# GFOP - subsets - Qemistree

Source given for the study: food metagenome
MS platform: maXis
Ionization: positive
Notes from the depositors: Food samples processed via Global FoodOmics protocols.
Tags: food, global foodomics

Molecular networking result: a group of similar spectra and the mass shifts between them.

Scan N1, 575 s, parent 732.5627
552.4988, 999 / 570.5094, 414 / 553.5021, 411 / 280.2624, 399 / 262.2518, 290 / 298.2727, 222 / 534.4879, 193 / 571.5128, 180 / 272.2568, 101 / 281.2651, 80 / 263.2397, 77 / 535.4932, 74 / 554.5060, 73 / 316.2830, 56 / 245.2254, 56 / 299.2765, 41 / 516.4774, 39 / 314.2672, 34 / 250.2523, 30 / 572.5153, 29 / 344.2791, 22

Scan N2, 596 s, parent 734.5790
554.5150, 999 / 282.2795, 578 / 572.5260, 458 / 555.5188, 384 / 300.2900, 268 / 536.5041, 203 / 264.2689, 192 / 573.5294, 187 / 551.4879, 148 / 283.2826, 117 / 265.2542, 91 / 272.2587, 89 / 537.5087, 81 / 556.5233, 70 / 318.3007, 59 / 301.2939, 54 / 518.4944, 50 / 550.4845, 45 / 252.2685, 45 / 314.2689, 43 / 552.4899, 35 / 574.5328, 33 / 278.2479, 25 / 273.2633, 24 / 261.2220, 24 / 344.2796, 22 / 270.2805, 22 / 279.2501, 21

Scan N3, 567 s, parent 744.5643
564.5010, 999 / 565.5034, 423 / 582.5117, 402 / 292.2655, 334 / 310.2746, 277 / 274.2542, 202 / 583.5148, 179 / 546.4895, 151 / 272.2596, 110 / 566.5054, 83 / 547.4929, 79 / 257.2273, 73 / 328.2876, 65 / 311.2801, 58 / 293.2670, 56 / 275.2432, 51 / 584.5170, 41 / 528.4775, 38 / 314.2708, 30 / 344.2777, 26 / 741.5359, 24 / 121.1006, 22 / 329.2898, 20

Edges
N1 to N2: +2.0163, +H2
N1 to N3: +12.0015, +C

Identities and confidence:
N2: Likely formula C40H79NO10 ([M+H]+, ion C40H80NO10+).
N1: Likely formula C40H77NO10 ([M+H]+, ion C40H78NO10+).
N3: Main product ions: 582.5117 C35H68NO5+, 564.5010 C35H66NO4+, 310.2746 C19H36NO2+, 274.2542 C19H32N+. Likely formula C41H77NO10 ([M+H]+, ion C41H78NO10+). Likely class: Sphingolipids. Confidence 0.90.
